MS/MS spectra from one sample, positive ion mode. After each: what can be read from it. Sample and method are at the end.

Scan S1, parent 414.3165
215.1795 [20] "C16H23+"
203.1794 [22] "C15H23+"
161.1326 [30] "C12H17+"
159.1171 [21] "C12H15+"
149.1323 [21] "C11H17+"
147.1168 [31] "C11H15+"
145.1010 [19] "C11H13+"
135.1168 [37] "C10H15+"
133.1010 [25] "C10H13+"
123.1171 [25] "C9H15+"
121.1013 [39]
119.0852 [32] "C9H11+"
109.1014 [38] "C8H13+"
107.0854 [48] "C8H11+"
105.0700 [32] "C8H9+"
95.0858 [46] "C7H11+"
93.0701 [62] "C7H9+"
91.0544 [17] "C7H7+"
81.0698 [100] "C6H9+"
79.0541 [20] "C6H7+"
69.0698 [47] "C5H9+"
55.0541 [22] "C4H7+"
Result: Ion C23H44NO5+, likely [M+NH4]+ of C23H40O5; structure open. Class: Prenol lipids. Confidence 0.96. RT = 525 s

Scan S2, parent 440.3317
271.2420 [42]
215.1794 [46] "C16H23+"
201.1638 [28] "C15H21+"
189.1638 [24] "C14H21+"
175.1481 [28] "C13H19+"
173.1321 [22] "C13H17+"
163.1484 [28] "C12H19+"
161.1324 [37] "C12H17+"
159.1168 [30] "C12H15+"
149.1325 [31] "C11H17+"
147.1167 [38] "C11H15+"
135.1169 [36] "C10H15+"
133.1013 [24] "C10H13+"
121.1013 [36]
119.0857 [35] "C9H11+"
109.1012 [50] "C8H13+"
107.0855 [47] "C8H11+"
105.0700 [32] "C8H9+"
95.0857 [61] "C7H11+"
93.0702 [46] "C7H9+"
81.0699 [100] "C6H9+"
69.0698 [23] "C5H9+"
Result: Ion C25H46NO5+, likely [M+NH4]+ of C25H42O5; structure open. This ion alone may not settle the call. Confidence 0.91. RT = 559 s

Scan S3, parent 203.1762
203.1797 [37] "precursor"
161.1325 [30] "C12H17+ (C3H6 lost)"
160.1246 [18] "C12H16+•"
159.1169 [7] "C12H15+ (C3H8 lost)"
148.1203 [8]
147.1169 [76] "C11H15+ (C4H8 lost)"
145.1011 [17] "C11H13+ (C4H10 lost)"
133.1012 [31] "C10H13+ (C5H10 lost)"
121.1011 [17]
119.0857 [49] "C9H11+ (C6H12 lost)"
109.1013 [25] "C8H13+ (C7H10 lost)"
107.0857 [20] "C8H11+ (C7H12 lost)"
105.0700 [75] "C8H9+ (C7H14 lost)"
95.0857 [38] "C7H11+"
93.0701 [37] "C7H9+"
91.0546 [43] "C7H7+"
83.0856 [8] "C6H11+"
81.0699 [100] "C6H9+"
79.0543 [24] "C6H7+"
69.0698 [55] "C5H9+"
67.0542 [26] "C5H7+"
55.0542 [15] "C4H7+"
Result: Composition C15H23+; not identified further. Confidence 0.92. RT = 533 s

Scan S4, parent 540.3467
269.2266 [100] "C20H29+"
213.1641 [60] "C16H21+"
201.1641 [66] "C15H21+"
199.1483 [36] "C15H19+"
187.1485 [34] "C14H19+"
175.1484 [30] "C13H19+"
173.1330 [36] "C13H17+"
171.1169 [25] "C13H15+"
161.1325 [43] "C12H17+"
159.1169 [44] "C12H15+"
147.1168 [43] "C11H15+"
145.1013 [44] "C11H13+"
135.1169 [27] "C10H15+"
133.1013 [33] "C10H13+"
121.1013 [27]
119.0855 [35] "C9H11+"
109.1015 [32] "C8H13+"
107.0856 [45] "C8H11+"
105.0701 [33] "C8H9+"
95.0859 [54] "C7H11+"
93.0700 [42] "C7H9+"
81.0698 [96] "C6H9+"
Result: Ion C29H50NO8+, likely [M+NH4]+ of C29H46O8; structure open. Class: Prenol lipids. Confidence 0.97. RT = 567 s

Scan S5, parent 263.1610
263.1644 [100] "precursor"
245.1547 [25]
225.0427 [34]
207.1017 [56] "C12H15O3+ (C4H8 lost)"
205.1590 [19] "C14H21O+ (C2H2O2 lost)"
203.1436 [23] "C14H19O+ (C2H4O2 lost)"
203.1247 [42]
189.0910 [56] "C12H13O2+ (C4H10O lost)"
163.0758 [20] "C10H11O2+"
161.0962 [71] "C11H13O+"
159.1159 [19] "C12H15+"
157.1010 [21] "C12H13+"
147.0802 [63] "C10H11O+"
135.0804 [35] "C9H11O+"
133.1015 [40] "C10H13+"
119.0856 [35] "C9H11+"
107.0862 [20] "C8H11+"
105.0698 [22] "C8H9+"
93.0705 [24] "C7H9+"
91.0552 [23] "C7H7+"
83.0493 [32] "C5H7O+"
81.0698 [32] "C6H9+"
Result: Composition C16H23O3+; not identified further. Confidence 1.00. RT = 440 s

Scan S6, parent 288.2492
270.2427 [9] "C16H32NO2+ (H2O lost)"
228.2037 [6]
227.2006 [30] "C14H27O2+ (C2H7NO lost)"
107.0898 [5]
106.0864 [81] "C4H12NO2+"
95.0858 [5] "C7H11+"
89.0794 [5]
88.0760 [100] "C4H10NO+"
85.1013 [5] "C6H13+"
81.0700 [3]
71.0856 [7] "C5H11+"
70.0651 [26] "C4H8N+"
57.0699 [14] "C4H9+"
Result: Lauryl diethanolamide, CCCCCCCCCCCC(=O)N(CCO)CCO or a close isomer (C16H33NO3, [M+H]+). Confidence 0.96. RT = 496 s.
Possible structures for C16H33NO3 [M+H]+ (probability): Lauryl diethanolamide, CCCCCCCCCCCC(=O)N(CCO)CCO 0.15; not listed 0.85

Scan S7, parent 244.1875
226.1798 [32] "C13H24NO2+ (H2O lost)"
198.1853 [23] "C12H24NO+ (CH2O2 lost)"
181.1779 [16]
181.1587 [22] "C12H21O+ (CH5NO2 lost)"
180.1748 [89] "C12H22N+ (CH2O2 + H2O lost)"
173.1326 [16] "C13H17+ (H9NO3 lost)"
163.1485 [75] "C12H19+ (CH7NO3 lost)"
121.1013 [25]
114.0913 [21] "C6H12NO+"
107.0857 [39] "C8H11+"
100.0760 [17] "C5H10NO+"
97.1015 [43] "C7H13+"
97.0654 [18] "C6H9O+"
95.0859 [61] "C7H11+"
93.0701 [24] "C7H9+"
83.0857 [100] "C6H11+"
81.0701 [90] "C6H9+"
79.0542 [25] "C6H7+"
69.0699 [48] "C5H9+"
67.0540 [23] "C5H7+"
57.0700 [32] "C4H9+"
55.0543 [52] "C4H7+"
Result: Ion C13H26NO3+, likely [M+H]+ of C13H25NO3; structure open. Class: Fatty Acyls. Confidence 0.99. RT = 426 s.
Possible structures for C13H25NO3 [M+H]+ (probability): 13-amino-13-oxotridecanoic acid, NC(=O)CCCCCCCCCCCC(=O)O (in silico) 0.19; not listed 0.81

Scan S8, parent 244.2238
227.2196 [2]
227.2006 [11] "C14H27O2+ (NH3 lost)"
226.2166 [16] "C14H28NO+ (H2O lost)"
109.1011 [5] "C8H13+"
95.0856 [10] "C7H11+"
85.1013 [10] "C6H13+"
83.0858 [5] "C6H11+"
81.0699 [7] "C6H9+"
71.0854 [19] "C5H11+"
67.0543 [5] "C5H7+"
63.0635 [2]
62.0600 [100] "C2H8NO+"
57.0699 [36] "C4H9+"
55.0541 [5] "C4H7+"
Result: N-lauroylethanolamine, CCCCCCCCCCCC(=O)NCCO or a close isomer (C14H29NO2, [M+H]+). Class: Organonitrogen compounds. Confidence 0.92. RT = 502 s.
Possible structures for C14H29NO2 [M+H]+ (probability): N-lauroylethanolamine, CCCCCCCCCCCC(=O)NCCO 0.92; not listed 0.08

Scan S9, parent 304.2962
304.3003 [61] "precursor"
284.2952 [2]
213.2408 [10]
212.2376 [70] "C14H30N+ (C7H8 lost)"
201.1636 [4]
159.1166 [2]
147.1173 [3]
145.1007 [4]
133.1011 [3]
123.1166 [3]
119.0860 [3]
109.1013 [2]
105.0704 [2]
95.0860 [4] "C7H11+"
93.0703 [3]
92.0580 [10]
91.0544 [100] "C7H7+"
81.0701 [6] "C6H9+"
69.0698 [2]
60.0444 [2]
58.0650 [28] "C3H8N+"
Result: Benzododecinium, CCCCCCCCCCCC[N+](C)(C)Cc1ccccc1 or a close isomer (C21H38N, [M]+). Class: Benzene and substituted derivatives. Confidence 0.93. RT = 486 s.
Possible structures for C21H38N [M]+ (probability): Benzododecinium, CCCCCCCCCCCC[N+](C)(C)Cc1ccccc1 0.93; not listed 0.07

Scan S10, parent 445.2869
445.2927 [38] "precursor"
387.2769 [4]
386.2751 [27]
385.2715 [100] "C23H38NaO3+ (C2H4O2 lost)"
Result: Ion C25H42NaO5+, likely [M+Na]+ of C25H42O5; structure open. Confidence 0.99. RT = 562 s

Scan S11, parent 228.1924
175.1476 [6] "C13H19+ (2 H2O + NH3 lost)"
164.0777 [7]
133.1015 [8] "C10H13+ (C3H13NO2 lost)"
123.1173 [7] "C9H15+"
121.1014 [4]
119.0858 [6] "C9H11+"
109.1013 [35] "C8H13+"
107.0853 [5] "C8H11+"
97.1012 [9] "C7H13+"
96.0891 [7]
95.0857 [100] "C7H11+"
93.0698 [11] "C7H9+"
91.0550 [5] "C7H7+"
85.0649 [8] "C5H9O+"
83.0855 [33] "C6H11+"
82.0736 [4]
81.0699 [70] "C6H9+"
79.0545 [7] "C6H7+"
69.0699 [24] "C5H9+"
67.0541 [51] "C5H7+"
57.0696 [5] "C4H9+"
55.0543 [37] "C4H7+"
Result: Composition C13H26NO2+; not identified further. Confidence 1.00. RT = 453 s

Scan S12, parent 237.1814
219.1747 [4] "C15H23O+ (H2O lost)"
159.1170 [6] "C12H15+ (C3H10O2 lost)"
151.1122 [12] "C10H15O+ (C5H10O lost)"
149.1326 [26] "C11H17+ (C4H8O2 lost)"
147.1171 [33] "C11H15+ (C4H10O2 lost)"
145.1015 [9]
133.1016 [5] "C10H13+"
127.1120 [13] "C8H15O+"
121.1013 [8]
119.0853 [6] "C9H11+"
109.1014 [14] "C8H13+"
107.0856 [12] "C8H11+"
105.0700 [11] "C8H9+"
95.0856 [5] "C7H11+"
93.0702 [25] "C7H9+"
91.0544 [4] "C7H7+"
89.0602 [35]
81.0700 [22] "C6H9+"
72.0527 [5]
71.0491 [100] "C4H7O+"
69.0697 [9] "C5H9+"
67.0543 [6] "C5H7+"
Result: Composition C15H25O2+; not identified further. Confidence 1.00. RT = 491 s

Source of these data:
Organism or sample type: Taonia atomaria
MS platform: LCMS q-TOF
Extract: methanol surface dip (5 s)
Material: thallus surface
Dataset: Taonia atomaria intrathallE project LCMS pos
